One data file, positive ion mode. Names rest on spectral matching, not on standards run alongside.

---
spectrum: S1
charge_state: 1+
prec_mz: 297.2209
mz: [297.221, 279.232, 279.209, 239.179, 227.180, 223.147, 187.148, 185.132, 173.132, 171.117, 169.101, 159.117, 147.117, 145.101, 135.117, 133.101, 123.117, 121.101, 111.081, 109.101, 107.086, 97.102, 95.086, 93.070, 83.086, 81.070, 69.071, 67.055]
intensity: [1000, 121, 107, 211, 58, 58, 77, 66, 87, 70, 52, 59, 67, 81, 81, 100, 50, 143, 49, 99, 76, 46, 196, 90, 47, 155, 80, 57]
The ion is C21H29O+. tR 4.3 min.

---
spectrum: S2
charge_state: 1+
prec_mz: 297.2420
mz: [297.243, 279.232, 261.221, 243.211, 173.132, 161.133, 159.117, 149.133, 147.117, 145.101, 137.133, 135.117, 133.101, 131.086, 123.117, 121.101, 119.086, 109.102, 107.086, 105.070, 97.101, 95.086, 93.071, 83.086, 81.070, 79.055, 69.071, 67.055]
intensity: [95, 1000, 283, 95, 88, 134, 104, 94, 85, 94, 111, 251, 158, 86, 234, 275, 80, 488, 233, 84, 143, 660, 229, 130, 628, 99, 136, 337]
Peaks explained: 279.232 C18H31O2+, 95.086 C7H11+. The ion is C18H33O3+. tR 4.4 min.

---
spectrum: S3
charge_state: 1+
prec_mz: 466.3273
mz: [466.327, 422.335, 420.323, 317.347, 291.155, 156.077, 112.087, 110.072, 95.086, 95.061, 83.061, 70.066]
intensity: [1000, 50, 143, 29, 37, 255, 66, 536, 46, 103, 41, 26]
Main product ions: 156.077 C6H10N3O2+, 110.072 C5H8N3+. The ion is C25H44N3O5+. tR 4.5 min.

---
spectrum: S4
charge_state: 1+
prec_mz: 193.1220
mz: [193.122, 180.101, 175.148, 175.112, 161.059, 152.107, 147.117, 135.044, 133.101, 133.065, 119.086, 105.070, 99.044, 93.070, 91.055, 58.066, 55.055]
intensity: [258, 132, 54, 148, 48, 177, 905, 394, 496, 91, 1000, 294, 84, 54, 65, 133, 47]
The ion is C12H17O2+. tR 4.6 min.

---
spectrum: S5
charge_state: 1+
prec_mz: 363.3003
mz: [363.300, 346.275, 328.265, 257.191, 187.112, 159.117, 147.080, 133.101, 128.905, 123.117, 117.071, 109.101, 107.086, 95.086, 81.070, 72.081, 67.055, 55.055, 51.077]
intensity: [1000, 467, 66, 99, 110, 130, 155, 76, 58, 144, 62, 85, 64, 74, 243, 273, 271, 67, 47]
C22H39N2O2+; most likely C22H38N2O2 as [M+H]+. No structure assigned. tR 4.4 min.

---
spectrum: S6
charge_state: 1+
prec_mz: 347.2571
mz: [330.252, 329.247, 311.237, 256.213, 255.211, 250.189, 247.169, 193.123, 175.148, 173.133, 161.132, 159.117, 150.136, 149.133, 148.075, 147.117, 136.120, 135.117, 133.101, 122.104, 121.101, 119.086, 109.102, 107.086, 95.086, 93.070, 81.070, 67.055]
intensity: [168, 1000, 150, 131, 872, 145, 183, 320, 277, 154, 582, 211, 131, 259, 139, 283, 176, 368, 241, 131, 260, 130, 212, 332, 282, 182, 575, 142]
The ion is C22H35O3+. tR 4.6 min.
Ranked candidates: CC1C(=O)OC2CC3C4CCC5CC(O)CCC5(C)C4CCC3(C)C21 as [M+H]+, p=0.13; Dinordeoxycholic acid, CC(C(=O)O)C1CCC2C3CCC4CC(O)CCC4(C)C3CC(O)C12C as [M+H-H2O]+, p=0.06; Bis-nor-chenodeoxycholic-acid, CC(C(=O)O)C1CCC2C3C(O)CC4CC(O)CCC4(C)C3CCC12C as [M+H-H2O]+, p=0.04; something else, p=0.77

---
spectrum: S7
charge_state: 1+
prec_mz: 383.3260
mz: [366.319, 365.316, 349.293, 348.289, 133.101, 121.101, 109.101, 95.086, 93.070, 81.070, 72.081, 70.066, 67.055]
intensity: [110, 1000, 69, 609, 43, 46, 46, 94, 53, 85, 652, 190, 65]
C22H43N2O3+; most likely C22H42N2O3 as [M+H]+. No structure assigned. tR 4.6 min.

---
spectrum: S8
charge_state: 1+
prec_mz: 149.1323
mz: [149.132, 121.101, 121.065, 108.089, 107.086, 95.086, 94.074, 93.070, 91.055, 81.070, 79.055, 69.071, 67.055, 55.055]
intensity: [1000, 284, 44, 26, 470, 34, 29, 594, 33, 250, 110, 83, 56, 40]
Fragment formulas: 121.101 C9H13+, 107.086 C8H11+, 93.070 C7H9+, 81.070 C6H9+. The ion is C11H17+. tR 4.4 min.

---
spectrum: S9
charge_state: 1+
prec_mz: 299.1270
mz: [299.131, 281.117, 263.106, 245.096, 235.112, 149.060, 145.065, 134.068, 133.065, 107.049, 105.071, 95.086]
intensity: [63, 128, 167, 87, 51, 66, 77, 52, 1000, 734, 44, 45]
[M+H]+, C18H18O4, O=C1OCC(Cc2cccc(O)c2)C1Cc1cccc(O)c1, Enterolactone [level 2] A positional isomer or stereoisomer could give the same spectrum. tR 4.3 min.

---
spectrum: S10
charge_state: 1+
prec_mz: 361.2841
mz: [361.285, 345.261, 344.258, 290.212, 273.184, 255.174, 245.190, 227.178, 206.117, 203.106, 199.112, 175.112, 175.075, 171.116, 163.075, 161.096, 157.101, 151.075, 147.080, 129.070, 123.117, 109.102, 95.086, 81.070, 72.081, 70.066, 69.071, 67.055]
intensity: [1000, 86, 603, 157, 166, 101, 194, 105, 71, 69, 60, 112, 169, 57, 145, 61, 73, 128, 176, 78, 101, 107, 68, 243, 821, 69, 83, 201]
Main product ions: 344.258 C22H34NO2+, 81.070 C6H9+, 72.081 C4H10N+, 67.055 C5H7+. C22H37N2O2+; most likely C22H36N2O2 as [M+H]+. No structure assigned. tR 4.6 min.

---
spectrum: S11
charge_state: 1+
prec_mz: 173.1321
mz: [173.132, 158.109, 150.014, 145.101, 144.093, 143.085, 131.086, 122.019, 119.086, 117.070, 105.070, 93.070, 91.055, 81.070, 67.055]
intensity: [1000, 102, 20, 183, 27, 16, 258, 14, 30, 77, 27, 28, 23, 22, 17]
The ion is C13H17+. tR 4.5 min.

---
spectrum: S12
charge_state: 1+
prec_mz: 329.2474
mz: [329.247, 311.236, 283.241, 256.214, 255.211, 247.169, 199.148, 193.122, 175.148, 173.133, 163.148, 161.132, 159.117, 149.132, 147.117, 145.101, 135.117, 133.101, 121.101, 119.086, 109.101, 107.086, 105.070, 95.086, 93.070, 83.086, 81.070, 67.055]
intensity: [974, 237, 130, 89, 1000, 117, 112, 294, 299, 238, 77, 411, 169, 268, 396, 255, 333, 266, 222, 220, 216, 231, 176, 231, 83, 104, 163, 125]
The ion is C22H33O2+. tR 4.4 min.

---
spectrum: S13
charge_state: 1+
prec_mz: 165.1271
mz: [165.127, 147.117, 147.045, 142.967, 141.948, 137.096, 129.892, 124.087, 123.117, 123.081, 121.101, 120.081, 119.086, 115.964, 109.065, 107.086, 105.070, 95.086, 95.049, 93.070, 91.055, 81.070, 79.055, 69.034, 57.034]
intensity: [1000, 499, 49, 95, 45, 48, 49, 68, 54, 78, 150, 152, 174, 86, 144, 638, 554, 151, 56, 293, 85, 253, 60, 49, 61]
Assigned ions: 147.117 C11H15+, 119.086 C9H11+, 107.086 C8H11+, 105.070 C8H9+, 93.070 C7H9+, 81.070 C6H9+. Formula only (level 4): ion C11H17O+; adduct uncertain. tR 4.2 min.

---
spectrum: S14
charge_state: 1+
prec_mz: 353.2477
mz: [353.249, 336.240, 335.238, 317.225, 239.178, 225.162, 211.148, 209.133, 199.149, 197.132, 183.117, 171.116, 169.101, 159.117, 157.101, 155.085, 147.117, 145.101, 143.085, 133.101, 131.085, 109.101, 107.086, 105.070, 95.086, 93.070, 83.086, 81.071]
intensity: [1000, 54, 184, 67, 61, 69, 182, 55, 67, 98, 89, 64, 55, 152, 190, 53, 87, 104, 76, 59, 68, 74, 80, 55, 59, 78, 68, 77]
Formula only (level 4): ion C24H33O2+; adduct uncertain. tR 4.2 min.

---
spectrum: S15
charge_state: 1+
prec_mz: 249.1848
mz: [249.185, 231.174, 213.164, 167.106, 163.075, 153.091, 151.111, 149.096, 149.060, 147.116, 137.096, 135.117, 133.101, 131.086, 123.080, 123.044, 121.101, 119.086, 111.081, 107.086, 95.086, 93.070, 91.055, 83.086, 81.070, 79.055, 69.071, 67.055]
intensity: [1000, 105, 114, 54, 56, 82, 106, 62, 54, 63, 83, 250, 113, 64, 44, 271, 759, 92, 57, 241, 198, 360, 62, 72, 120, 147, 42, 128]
Peaks explained: 135.117 C10H15+, 123.044 C7H7O2+, 121.101 C9H13+, 107.086 C8H11+, 95.086 C7H11+, 93.070 C7H9+. The ion is C16H25O2+. tR 4.4 min.

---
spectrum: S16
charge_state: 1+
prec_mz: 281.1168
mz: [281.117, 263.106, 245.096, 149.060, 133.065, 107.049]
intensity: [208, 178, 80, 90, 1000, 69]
The ion is C18H17O3+. tR 4.2 min.
Ranked candidates for C18H18O4 [M+H-H2O]+: Enterolactone, O=C1OCC(Cc2cccc(O)c2)C1Cc1cccc(O)c1, p=0.30; something else, p=0.70

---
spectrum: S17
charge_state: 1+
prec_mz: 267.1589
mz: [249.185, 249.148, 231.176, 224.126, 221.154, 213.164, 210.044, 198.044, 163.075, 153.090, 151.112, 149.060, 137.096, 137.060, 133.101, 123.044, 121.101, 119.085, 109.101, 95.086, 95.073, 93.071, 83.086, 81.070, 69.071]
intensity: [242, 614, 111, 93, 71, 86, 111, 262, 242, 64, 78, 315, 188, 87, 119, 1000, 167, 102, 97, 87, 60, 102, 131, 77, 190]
Assigned ions: 249.148 C15H21O3+, 163.075 C10H11O2+, 149.060 C9H9O2+, 123.044 C7H7O2+. The ion is C15H23O4+. tR 4.4 min.

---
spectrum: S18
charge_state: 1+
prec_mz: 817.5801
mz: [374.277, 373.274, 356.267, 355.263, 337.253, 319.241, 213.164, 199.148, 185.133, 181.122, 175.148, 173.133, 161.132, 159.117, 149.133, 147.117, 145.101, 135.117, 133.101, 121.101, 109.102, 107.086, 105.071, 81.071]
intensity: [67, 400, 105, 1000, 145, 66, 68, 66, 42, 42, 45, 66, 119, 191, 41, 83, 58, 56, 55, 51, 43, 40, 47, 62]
The ion is C48H81O10+. Class: Steroids and steroid derivatives. tR 4.5 min.
Ranked candidates for C24H40O5 [2M+H]+: Muricholic acid, CC(CCC(=O)O)C1CCC2C3C(O)C(O)C4CC(O)CCC4(C)C3CCC12C, p=0.30; something else, p=0.70

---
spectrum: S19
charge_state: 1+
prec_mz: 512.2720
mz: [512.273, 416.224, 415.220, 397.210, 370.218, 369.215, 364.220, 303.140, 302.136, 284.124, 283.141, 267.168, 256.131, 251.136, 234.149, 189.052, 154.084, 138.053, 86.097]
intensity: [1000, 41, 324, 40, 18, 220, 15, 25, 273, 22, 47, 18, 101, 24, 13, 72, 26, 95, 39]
Fragments: 415.220 C21H32N2NaO5+, 369.215 C20H30N2NaO3+, 256.131 C14H19NNaO2+. C26H39N3NaO6+; most likely C26H39N3O6 as [M+Na]+. No structure assigned. tR 4.5 min.

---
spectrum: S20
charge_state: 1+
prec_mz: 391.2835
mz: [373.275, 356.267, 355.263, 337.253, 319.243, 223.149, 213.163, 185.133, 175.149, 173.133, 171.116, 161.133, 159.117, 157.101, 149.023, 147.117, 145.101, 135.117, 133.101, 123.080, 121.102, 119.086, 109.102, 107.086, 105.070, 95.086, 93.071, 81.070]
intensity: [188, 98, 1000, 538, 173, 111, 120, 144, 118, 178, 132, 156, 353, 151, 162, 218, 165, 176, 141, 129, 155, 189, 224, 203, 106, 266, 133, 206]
Peaks explained: 355.263 C24H35O2+, 337.253 C24H33O+. C24H39O4+; most likely C24H38O4 as [M+H]+. No structure assigned. tR 4.5 min.
Ranked candidates for C24H38O4 [M+H]+: 3beta,6beta-Dihydroxychol-4-en-24-oic Acid, CC(CCC(=O)O)C1CCC2C3CC(O)C4=CC(O)CCC4(C)C3CCC12C, p=0.06; 3beta,7beta-Dihydroxychol-5-en-24-oic Acid, CC(CCC(=O)O)C1CCC2C3C(O)C=C4CC(O)CCC4(C)C3CCC12C, p=0.06; something else, p=0.88

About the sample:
Sample origin: Rattus norvegicus
Acquired on: Q Exactive
Preparation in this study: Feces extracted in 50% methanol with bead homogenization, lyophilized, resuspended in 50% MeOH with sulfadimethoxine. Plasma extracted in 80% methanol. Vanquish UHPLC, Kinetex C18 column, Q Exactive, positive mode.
This injection: treatment: control diet; method: C18 reverse phase, positive mode, Q Exactive; material: feces; latitude and longitude as deposited: 42.06 N, 87.67 W; extract: methanol-water methanol-water (1:1); time: time point 1; strain: Sprague Dawley
Study: ONR Primary - Stool and Plasma
Keywords: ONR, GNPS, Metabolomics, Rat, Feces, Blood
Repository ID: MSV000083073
